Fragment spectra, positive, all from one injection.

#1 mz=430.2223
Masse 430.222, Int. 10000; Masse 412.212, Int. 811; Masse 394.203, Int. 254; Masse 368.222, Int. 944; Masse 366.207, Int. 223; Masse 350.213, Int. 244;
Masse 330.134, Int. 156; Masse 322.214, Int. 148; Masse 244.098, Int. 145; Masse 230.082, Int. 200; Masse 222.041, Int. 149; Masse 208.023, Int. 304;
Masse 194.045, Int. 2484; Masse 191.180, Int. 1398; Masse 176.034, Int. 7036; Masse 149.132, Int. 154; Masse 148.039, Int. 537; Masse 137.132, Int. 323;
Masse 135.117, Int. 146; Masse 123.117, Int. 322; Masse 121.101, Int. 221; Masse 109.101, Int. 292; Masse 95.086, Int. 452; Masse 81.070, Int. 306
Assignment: Main product ions: 194.045 C9H8NO4+, 191.180 C14H23+, 176.034 C9H6NO3+. Likely formula C24H31NO6 ([M+H]+, ion C24H32NO6+). Elutes at 9.7 min.

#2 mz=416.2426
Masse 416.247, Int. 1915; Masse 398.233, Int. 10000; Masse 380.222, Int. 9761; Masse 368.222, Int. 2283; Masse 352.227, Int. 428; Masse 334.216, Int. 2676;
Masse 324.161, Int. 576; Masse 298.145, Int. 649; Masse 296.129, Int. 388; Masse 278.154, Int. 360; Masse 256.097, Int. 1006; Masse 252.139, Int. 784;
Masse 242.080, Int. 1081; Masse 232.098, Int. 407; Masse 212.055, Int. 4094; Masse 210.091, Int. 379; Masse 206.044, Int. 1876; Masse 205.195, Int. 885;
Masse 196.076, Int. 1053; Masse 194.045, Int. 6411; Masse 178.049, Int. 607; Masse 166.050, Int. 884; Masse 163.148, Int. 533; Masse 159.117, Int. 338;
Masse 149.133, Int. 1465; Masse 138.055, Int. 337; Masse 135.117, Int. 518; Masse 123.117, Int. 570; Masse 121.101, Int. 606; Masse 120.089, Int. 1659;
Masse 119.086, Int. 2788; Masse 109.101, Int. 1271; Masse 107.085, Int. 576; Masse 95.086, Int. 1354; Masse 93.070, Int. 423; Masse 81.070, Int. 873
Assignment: Likely formula C24H33NO5 ([M+H]+, ion C24H34NO5+). Elutes at 9.7 min.

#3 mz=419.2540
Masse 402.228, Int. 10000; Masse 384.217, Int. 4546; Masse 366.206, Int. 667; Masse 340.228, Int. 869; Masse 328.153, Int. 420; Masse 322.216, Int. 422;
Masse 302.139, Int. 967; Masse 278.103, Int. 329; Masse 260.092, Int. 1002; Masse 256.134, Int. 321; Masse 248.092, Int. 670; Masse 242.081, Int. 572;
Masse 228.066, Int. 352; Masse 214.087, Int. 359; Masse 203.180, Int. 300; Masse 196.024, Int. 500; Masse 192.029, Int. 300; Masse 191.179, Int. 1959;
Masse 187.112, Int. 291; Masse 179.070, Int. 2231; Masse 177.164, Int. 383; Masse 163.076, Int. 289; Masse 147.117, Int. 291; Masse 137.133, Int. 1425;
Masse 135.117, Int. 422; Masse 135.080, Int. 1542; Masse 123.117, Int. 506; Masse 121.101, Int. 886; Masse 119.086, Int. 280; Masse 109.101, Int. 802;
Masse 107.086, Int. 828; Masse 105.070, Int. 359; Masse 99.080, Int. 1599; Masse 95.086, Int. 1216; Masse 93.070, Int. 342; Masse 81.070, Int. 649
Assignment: Ion formula C23H35N2O5+; adduct and structure open. Elutes at 9.9 min.

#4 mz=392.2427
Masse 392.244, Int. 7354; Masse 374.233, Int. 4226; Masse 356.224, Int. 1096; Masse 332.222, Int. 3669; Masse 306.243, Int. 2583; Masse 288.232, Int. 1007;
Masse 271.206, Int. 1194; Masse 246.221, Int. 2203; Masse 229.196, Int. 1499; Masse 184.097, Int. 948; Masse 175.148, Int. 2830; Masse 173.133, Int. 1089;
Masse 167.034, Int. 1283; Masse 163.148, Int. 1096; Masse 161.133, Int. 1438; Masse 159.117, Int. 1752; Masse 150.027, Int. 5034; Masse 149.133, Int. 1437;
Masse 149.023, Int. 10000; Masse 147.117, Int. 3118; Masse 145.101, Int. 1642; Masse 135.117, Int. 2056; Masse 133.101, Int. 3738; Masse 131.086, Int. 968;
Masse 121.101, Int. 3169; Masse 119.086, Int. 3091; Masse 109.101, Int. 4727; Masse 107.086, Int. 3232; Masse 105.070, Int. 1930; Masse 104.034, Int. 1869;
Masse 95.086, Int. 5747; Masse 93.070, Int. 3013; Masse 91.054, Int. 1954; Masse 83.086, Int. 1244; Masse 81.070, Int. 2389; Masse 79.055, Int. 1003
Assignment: Ion formula C22H34NO5+; adduct and structure open. Elutes at 9.9 min.

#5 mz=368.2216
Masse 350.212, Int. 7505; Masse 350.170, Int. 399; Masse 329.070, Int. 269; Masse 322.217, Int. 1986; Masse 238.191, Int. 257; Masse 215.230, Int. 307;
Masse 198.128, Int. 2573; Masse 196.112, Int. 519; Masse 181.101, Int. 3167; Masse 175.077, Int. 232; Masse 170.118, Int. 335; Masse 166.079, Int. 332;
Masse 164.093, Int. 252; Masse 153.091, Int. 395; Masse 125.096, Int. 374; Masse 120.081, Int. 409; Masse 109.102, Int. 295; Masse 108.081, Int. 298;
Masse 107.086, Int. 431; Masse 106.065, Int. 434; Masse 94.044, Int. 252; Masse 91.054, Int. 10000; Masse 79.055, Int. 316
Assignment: Fragments: 350.212 C23H28NO2+, 198.128 C14H16N+, 181.101 C14H13+, 91.054 C7H7+. Ion formula C23H30NO3+; adduct and structure open. Elutes at 9.9 min.

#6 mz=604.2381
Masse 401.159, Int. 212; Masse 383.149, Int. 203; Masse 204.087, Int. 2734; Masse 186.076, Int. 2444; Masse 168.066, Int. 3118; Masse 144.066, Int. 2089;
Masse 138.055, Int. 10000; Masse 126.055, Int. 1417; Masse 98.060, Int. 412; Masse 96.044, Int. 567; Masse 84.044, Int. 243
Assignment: Main product ions: 204.087 C8H14NO5+, 168.066 C8H10NO3+, 138.055 C7H8NO2+. Ion formula C30H38NO12+; adduct and structure open. Elutes at 9.9 min.

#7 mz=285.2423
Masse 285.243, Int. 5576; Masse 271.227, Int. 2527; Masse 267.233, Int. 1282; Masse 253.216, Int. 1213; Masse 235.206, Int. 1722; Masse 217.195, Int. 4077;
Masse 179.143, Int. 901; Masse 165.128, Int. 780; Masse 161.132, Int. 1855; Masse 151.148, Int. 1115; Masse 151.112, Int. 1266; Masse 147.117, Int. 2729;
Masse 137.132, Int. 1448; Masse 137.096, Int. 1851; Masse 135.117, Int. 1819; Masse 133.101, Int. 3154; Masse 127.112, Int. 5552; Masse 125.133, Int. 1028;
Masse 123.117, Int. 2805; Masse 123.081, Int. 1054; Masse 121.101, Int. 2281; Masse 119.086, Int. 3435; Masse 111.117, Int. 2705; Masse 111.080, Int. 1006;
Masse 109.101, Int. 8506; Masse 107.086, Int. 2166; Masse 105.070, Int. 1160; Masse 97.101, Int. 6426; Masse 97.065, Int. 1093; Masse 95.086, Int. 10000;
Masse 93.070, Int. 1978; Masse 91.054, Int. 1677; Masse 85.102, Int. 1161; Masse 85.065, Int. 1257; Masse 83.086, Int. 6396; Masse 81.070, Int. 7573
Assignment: Assigned ions: 109.101 C8H13+, 95.086 C7H11+, 81.070 C6H9+. Level 3: related to the [M+H]+ ion of Nephrosteranic acid, CCCCCCCCCCCC1OC(=O)C(C)C1C(=O)O, with +H2 -O (-13.9793 Da). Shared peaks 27, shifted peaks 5. Likely C17H32O3, observed as [M+H]+. The formula is firmer than the structure. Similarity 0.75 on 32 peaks. Elutes at 10.0 min.

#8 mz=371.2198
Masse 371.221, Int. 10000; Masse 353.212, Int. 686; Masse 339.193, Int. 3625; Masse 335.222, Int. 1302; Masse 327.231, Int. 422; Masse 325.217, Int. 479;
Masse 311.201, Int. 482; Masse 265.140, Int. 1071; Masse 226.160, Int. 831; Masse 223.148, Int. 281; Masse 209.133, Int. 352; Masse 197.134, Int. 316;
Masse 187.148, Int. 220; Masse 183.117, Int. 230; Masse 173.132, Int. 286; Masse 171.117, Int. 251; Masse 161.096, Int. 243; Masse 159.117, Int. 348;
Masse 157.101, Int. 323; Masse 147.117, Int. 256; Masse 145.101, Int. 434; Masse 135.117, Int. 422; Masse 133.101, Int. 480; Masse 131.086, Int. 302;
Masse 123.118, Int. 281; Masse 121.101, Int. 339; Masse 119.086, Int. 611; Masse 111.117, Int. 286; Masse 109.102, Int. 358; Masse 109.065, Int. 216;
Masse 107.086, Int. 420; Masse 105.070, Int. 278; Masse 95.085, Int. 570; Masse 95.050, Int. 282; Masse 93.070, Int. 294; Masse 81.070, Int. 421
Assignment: Likely formula C21H32O4 ([M+Na]+, ion C21H32NaO4+). Elutes at 10.1 min.

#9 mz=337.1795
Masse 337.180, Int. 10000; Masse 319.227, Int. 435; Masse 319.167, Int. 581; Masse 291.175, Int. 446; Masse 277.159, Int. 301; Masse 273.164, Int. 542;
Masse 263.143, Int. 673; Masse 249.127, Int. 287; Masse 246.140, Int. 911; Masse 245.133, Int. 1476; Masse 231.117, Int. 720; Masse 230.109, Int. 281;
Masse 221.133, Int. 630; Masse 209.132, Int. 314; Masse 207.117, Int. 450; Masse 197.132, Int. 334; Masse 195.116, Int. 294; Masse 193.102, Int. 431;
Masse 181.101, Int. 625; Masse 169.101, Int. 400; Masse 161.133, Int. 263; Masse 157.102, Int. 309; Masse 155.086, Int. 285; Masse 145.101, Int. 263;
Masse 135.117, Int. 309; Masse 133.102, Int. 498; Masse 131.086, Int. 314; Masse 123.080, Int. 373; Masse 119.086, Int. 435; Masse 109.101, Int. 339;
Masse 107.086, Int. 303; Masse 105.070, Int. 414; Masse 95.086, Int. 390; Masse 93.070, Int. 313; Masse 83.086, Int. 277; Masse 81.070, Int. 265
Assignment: Ion formula C22H25O3+; adduct and structure open. Elutes at 10.1 min.

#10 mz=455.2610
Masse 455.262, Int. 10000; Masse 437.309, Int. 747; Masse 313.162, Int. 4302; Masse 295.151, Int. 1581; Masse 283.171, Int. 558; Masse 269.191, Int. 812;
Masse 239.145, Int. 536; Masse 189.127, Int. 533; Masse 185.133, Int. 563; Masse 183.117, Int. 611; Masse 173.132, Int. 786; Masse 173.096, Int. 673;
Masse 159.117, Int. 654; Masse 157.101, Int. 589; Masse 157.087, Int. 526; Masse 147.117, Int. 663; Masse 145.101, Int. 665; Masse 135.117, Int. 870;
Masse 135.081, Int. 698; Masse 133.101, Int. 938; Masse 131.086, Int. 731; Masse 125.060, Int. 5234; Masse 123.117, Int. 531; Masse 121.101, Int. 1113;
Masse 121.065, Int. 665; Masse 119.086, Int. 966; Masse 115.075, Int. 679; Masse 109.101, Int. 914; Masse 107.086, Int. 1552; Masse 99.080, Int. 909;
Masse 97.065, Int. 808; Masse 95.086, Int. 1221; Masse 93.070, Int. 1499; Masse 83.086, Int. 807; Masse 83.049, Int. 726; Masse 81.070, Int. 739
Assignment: Likely formula C22H40O8 ([M+Na]+, ion C22H40NaO8+). Elutes at 10.3 min.

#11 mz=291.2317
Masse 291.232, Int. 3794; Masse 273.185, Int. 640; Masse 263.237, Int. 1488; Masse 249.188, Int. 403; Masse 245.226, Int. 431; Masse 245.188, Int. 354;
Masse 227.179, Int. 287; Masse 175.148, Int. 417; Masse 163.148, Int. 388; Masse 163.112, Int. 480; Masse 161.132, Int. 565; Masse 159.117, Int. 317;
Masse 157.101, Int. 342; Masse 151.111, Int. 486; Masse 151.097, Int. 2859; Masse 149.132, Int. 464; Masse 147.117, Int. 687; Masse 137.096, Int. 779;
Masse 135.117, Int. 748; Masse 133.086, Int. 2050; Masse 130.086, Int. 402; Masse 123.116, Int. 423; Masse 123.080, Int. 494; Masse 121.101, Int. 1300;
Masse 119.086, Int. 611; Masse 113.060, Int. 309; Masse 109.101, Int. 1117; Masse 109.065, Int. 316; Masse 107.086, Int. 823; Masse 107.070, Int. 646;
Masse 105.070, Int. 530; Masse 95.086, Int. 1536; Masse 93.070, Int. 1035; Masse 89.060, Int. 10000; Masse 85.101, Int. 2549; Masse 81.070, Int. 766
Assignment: Fragment formulas: 263.237 C18H31O+, 95.086 C7H11+, 85.101 C6H13+. Ion formula C19H31O2+; adduct and structure open. Elutes at 10.4 min.

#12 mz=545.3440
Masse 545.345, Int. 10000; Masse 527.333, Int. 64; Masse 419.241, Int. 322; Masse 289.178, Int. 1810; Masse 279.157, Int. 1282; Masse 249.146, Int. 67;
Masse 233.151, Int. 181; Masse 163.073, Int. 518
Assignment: Fragments: 289.178 C16H26NaO3+, 279.157 C14H24NaO4+, 233.151 C13H22NaO2+, 163.073 C8H12NaO2+. Likely formula C30H50O7 ([M+Na]+, ion C30H50NaO7+). Elutes at 10.7 min.

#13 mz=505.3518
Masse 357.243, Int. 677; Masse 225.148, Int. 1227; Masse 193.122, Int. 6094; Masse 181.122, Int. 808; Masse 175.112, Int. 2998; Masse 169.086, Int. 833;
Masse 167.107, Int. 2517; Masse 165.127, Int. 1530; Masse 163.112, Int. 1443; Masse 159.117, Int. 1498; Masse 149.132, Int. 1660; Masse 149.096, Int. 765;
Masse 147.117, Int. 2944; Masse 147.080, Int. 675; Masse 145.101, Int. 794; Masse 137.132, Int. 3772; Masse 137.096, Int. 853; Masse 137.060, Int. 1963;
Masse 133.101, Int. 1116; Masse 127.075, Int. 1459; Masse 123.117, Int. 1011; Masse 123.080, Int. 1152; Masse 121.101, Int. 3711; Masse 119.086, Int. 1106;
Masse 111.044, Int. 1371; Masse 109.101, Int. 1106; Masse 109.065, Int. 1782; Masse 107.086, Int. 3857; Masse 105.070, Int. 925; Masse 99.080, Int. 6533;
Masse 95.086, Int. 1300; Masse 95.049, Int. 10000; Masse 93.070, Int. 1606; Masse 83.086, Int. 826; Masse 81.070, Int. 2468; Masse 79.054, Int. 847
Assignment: Ion formula C30H49O6+; adduct and structure open. Elutes at 10.7 min.

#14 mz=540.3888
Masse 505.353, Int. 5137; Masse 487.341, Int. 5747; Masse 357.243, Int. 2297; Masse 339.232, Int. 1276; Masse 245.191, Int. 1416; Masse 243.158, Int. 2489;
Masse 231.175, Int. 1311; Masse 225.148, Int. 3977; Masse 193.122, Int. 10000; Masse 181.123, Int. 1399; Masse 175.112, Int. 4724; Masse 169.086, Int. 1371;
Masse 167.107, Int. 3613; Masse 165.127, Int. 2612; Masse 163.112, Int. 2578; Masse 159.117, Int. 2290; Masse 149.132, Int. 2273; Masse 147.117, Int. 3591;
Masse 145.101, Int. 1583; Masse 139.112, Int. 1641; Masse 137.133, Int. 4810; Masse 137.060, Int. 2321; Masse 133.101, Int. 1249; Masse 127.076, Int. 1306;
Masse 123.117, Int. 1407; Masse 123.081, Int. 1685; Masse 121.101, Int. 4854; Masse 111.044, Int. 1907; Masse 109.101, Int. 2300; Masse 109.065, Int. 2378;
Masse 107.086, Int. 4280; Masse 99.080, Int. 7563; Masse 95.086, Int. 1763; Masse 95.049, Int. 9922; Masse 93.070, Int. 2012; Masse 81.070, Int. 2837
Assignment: Likely formula C30H50O7 ([M+NH4]+, ion C30H54NO7+). Elutes at 10.7 min.

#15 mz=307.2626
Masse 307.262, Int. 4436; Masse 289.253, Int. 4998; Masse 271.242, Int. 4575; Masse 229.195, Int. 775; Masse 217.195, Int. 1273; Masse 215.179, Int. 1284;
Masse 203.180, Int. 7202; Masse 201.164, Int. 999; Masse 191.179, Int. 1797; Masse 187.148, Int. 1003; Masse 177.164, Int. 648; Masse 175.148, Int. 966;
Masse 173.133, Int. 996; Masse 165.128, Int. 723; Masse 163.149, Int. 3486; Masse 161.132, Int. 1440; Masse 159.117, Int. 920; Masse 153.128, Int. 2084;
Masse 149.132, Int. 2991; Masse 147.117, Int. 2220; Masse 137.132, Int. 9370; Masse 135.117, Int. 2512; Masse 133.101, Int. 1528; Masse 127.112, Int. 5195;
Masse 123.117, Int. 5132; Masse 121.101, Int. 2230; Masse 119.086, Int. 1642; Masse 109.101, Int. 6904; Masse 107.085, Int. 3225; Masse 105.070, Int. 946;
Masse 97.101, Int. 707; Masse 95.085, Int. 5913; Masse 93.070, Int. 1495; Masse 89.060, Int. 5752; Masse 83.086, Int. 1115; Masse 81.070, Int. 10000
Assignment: Fragment formulas: 203.180 C15H23+, 137.132 C10H17+, 81.070 C6H9+. Ion formula C20H35O2+; adduct and structure open. Elutes at 11.0 min.

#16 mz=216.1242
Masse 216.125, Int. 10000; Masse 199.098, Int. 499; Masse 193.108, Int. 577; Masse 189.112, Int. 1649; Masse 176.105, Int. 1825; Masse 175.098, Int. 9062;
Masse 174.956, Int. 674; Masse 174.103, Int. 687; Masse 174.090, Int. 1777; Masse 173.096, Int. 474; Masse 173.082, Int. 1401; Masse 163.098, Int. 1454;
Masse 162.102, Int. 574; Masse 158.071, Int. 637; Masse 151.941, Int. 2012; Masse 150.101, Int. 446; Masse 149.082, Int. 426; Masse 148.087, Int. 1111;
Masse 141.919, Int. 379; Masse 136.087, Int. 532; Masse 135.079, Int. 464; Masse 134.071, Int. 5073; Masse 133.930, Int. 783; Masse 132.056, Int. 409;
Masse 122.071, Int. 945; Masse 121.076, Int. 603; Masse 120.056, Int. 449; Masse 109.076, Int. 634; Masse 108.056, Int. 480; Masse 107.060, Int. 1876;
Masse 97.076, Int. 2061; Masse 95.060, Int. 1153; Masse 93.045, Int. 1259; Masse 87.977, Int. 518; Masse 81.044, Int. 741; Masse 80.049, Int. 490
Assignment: Ion formula C11H14N5+; adduct and structure open. Elutes at 11.7 min.

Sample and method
Source given for the study: environmental samples
Mass spectrometer: Q Exactive
Method: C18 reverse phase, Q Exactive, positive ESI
Extract: solid phase extraction (PPL), methanol
Material: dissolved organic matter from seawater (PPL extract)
Setting: oxycline
Study: Lab ETNP 2017 and 2018
